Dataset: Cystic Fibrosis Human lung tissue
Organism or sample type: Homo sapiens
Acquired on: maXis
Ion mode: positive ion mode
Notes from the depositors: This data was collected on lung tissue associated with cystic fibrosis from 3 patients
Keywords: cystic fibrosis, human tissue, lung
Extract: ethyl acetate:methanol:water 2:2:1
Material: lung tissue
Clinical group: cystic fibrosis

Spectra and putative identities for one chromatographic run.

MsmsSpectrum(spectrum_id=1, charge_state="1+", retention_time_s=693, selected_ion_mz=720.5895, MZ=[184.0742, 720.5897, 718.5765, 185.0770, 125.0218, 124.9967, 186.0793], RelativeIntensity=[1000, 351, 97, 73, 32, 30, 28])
[M+H]+ of PC O-32:0, C40H82NO7P (rule-based lipid annotation).

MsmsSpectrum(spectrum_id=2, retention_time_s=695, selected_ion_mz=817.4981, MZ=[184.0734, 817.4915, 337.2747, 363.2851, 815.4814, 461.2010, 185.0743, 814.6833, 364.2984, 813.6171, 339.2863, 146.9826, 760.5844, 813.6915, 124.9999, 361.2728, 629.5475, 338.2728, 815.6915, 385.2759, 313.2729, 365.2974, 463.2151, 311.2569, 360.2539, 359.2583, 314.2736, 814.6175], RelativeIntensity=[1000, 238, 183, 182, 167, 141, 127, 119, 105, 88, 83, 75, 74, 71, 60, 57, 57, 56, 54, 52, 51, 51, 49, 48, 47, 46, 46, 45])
No confident match or formula.

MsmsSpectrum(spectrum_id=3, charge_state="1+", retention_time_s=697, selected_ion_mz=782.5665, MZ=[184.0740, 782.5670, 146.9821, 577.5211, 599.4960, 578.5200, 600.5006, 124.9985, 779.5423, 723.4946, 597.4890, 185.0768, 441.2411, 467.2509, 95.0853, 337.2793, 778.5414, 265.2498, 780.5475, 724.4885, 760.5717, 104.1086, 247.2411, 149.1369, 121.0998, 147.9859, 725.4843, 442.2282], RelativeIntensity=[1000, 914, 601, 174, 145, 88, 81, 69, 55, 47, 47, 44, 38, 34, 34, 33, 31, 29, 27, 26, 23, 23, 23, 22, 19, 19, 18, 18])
The ion is C42H82NNaO8P+. Confidence 0.97.
Fragment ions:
  723.4946 C39H73NaO8P+ loss of C3H9N
  782.5670 precursor

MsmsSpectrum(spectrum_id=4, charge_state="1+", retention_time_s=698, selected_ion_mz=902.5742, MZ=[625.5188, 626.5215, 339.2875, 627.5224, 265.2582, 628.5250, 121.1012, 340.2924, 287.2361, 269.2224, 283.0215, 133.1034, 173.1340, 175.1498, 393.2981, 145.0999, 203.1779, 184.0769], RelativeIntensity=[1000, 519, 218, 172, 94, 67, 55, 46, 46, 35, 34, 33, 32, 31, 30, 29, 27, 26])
The ion is C47H85NO13P+. Class: Glycerophospholipids. Confidence 0.97.
Fragment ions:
  121.1012 C9H13+
  287.2361 C20H31O+
  339.2875 C21H39O3+
  626.5215 C37H73NO4P+

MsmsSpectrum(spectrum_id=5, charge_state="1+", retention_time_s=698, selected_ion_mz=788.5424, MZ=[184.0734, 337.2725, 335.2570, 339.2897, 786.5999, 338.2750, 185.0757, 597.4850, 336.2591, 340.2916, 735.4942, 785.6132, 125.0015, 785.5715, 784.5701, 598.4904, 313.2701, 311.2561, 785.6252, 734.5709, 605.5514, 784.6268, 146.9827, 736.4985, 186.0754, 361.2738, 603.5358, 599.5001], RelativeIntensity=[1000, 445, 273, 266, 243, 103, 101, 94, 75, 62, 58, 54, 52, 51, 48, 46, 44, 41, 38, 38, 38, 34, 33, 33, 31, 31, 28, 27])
The ion is C42H79NO10P+. Confidence 0.98.
Fragment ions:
  311.2561 C19H35O3+
  313.2701 C19H37O3+
  335.2570 C21H35O3+
  337.2725 C21H37O3+
  339.2897 C21H39O3+
  735.4942 C42H72O8P+ loss of 2 H2O + NH3

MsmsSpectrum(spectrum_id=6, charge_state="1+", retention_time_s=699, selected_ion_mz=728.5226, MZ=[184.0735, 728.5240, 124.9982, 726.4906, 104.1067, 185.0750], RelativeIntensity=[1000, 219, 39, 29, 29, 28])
Lipid: PC 32:3 (C40H74NO8P, [M+H]+).

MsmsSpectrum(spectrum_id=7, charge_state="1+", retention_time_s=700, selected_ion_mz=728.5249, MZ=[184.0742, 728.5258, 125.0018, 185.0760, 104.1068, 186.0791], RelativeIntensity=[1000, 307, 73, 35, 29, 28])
Lipid: PC 32:3 (C40H74NO8P, [M+H]+).

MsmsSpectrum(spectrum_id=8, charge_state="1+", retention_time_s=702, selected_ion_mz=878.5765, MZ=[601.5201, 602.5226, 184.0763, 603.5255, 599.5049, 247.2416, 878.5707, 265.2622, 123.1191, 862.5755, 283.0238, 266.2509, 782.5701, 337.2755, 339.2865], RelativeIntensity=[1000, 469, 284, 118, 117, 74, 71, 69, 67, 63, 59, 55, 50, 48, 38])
The ion is C45H85NO13P+. Class: Glycerophospholipids. Confidence 0.97.
Fragment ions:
  247.2416 C18H31+
  337.2755 C21H37O3+
  599.5049 C39H67O4+
  601.5201 C39H69O4+
  878.5707 precursor

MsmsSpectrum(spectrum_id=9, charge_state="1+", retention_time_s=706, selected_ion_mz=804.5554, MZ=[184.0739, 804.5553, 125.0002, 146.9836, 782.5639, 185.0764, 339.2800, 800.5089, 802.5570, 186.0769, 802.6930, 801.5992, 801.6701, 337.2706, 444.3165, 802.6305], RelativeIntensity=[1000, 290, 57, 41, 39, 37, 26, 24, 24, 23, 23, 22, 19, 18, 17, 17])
[M+H]+ of PC 38:7, C46H78NO8P. Confidence 0.97.

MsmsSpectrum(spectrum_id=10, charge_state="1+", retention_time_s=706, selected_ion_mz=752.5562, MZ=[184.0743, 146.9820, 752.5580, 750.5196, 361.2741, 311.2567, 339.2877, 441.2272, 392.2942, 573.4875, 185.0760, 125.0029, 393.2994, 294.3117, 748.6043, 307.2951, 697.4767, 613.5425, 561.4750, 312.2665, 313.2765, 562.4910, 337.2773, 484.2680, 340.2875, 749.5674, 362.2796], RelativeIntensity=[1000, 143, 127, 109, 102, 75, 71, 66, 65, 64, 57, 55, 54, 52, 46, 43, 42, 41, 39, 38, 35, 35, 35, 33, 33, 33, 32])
The ion is C43H79NO7P+. Confidence 0.93.
Fragment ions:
  311.2567 C19H35O3+
  339.2877 C21H39O3+
  361.2741 C23H37O3+
  393.2994 C24H41O4+
  573.4875 C37H65O4+
  752.5580 precursor

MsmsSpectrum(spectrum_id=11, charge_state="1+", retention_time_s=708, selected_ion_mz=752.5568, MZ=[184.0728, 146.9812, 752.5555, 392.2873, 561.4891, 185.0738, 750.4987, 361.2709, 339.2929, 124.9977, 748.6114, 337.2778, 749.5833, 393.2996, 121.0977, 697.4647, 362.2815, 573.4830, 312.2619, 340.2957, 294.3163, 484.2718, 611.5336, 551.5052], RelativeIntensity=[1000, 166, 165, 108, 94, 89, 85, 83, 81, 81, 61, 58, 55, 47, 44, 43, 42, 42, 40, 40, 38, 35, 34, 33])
The ion is C43H79NO7P+. Confidence 0.93.
Fragment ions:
  361.2709 C23H37O3+
  393.2996 C24H41O4+
  561.4891 C36H65O4+
  752.5555 precursor

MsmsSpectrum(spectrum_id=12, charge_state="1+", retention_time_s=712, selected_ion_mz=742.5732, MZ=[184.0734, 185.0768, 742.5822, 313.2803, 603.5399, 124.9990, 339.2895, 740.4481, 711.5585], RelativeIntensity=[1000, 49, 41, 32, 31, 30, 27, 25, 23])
[M+H]+ of PC O-34:3, C42H80NO7P (rule-based lipid annotation). Sum composition; the individual chains are not resolved.

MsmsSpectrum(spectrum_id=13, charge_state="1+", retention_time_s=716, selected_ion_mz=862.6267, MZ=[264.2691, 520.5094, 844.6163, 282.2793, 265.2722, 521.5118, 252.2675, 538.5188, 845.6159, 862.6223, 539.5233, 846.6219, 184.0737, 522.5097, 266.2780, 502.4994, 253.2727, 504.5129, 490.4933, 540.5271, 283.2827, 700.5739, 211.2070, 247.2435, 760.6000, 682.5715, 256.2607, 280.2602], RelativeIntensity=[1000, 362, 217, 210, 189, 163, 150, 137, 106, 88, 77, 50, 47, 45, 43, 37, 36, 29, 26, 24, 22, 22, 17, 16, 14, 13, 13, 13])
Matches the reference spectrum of Hex2Cer 18:1;O2/16:0: C46H87NO13, ion [M+H]+.
Fragment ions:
  252.2675 C17H34N+
  256.2607 C16H34NO+
  264.2691 C18H34N+
  282.2793 C18H36NO+
  502.4994 C34H64NO+
  504.5129 C34H66NO+
  520.5094 C34H66NO2+
  538.5188 C34H68NO3+
  844.6163 C46H86NO12+ loss of H2O
  862.6223 precursor

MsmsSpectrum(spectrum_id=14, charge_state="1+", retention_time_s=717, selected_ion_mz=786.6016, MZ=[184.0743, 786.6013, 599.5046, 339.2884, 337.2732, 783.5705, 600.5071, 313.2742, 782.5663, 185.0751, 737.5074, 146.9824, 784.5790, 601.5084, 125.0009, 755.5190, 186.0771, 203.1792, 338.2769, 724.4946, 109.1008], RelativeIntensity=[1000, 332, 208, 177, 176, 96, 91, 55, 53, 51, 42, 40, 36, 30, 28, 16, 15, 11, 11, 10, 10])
The ion is C44H85NO8P+. Confidence 0.99.
Fragment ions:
  313.2742 C19H37O3+
  337.2732 C21H37O3+
  339.2884 C21H39O3+
  786.6013 precursor

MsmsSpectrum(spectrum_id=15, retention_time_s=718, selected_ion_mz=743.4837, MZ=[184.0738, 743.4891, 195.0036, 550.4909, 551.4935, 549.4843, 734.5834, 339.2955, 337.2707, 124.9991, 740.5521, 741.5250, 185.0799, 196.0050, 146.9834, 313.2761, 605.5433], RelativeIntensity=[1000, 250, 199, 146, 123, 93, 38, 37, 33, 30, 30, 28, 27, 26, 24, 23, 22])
Not annotated.

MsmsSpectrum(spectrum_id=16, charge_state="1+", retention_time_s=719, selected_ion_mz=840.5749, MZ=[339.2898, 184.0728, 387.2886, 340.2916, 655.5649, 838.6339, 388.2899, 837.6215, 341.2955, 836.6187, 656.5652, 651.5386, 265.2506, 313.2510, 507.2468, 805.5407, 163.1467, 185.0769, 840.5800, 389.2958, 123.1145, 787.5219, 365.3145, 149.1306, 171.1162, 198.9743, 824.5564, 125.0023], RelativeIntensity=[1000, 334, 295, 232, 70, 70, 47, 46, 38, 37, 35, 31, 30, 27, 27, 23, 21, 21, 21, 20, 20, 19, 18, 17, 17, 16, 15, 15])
The ion is C46H83NO10P+. Confidence 0.90.
Fragment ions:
  339.2898 C21H39O3+
  387.2886 C25H39O3+
  655.5649 C43H75O4+
  840.5800 precursor

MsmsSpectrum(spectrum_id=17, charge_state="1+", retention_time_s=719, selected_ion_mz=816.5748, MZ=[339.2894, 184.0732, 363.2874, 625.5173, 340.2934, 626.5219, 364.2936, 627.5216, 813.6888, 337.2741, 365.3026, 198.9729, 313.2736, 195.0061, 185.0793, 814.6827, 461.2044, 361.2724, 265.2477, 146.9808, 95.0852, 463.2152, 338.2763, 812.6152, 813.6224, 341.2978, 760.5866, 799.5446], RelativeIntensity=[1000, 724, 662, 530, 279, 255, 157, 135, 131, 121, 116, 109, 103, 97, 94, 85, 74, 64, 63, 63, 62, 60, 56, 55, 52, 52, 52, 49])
The ion is C44H83NO10P+. Class: Glycerophospholipids. Confidence 0.91.
Fragment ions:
  95.0852 C7H11+
  313.2736 C19H37O3+
  337.2741 C21H37O3+
  339.2894 C21H39O3+
  361.2724 C23H37O3+
  363.2874 C23H39O3+
  365.3026 C23H41O3+
  799.5446 C44H80O10P+ loss of NH3

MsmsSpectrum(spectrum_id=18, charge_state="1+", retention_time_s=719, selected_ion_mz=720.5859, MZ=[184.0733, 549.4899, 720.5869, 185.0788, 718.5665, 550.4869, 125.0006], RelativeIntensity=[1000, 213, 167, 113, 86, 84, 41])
Level 3: PC O-32:0 | C40H82NO7P | [M+H]+. Only the total of carbons and double bonds is known.

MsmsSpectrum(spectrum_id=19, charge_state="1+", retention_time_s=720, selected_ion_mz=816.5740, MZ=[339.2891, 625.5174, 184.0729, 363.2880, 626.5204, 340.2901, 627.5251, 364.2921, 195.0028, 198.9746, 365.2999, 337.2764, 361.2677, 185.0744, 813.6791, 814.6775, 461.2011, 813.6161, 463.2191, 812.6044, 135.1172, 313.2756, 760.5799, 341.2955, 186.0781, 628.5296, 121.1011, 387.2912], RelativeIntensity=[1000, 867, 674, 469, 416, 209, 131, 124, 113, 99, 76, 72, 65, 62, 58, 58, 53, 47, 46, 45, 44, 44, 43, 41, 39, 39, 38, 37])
The ion is C44H83NO10P+. Class: Glycerophospholipids. Confidence 0.91.
Fragment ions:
  135.1172 C10H15+
  313.2756 C19H37O3+
  339.2891 C21H39O3+
  363.2880 C23H39O3+
  760.5799 C42H83NO8P+ loss of C2O2

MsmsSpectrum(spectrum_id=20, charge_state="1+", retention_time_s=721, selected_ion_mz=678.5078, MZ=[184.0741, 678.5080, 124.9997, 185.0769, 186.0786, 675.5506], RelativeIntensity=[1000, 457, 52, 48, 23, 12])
PC 28:0, C36H72NO8P, [M+H]+; phosphatidylcholine by its class-specific fragments.

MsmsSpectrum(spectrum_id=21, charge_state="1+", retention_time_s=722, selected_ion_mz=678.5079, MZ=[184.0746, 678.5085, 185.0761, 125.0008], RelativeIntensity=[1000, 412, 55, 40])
C36H73NO8P+; most likely C36H72NO8P as [M+H]+. No structure assigned. Confidence 1.00.

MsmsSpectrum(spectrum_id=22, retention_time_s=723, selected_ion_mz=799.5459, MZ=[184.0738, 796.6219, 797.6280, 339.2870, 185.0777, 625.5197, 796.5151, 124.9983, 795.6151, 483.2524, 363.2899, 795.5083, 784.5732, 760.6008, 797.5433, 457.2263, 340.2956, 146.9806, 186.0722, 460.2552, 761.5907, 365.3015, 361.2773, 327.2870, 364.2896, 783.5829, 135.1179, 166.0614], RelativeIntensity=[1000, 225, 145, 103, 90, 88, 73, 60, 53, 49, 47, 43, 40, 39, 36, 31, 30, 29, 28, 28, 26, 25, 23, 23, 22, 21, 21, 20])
Unassigned.
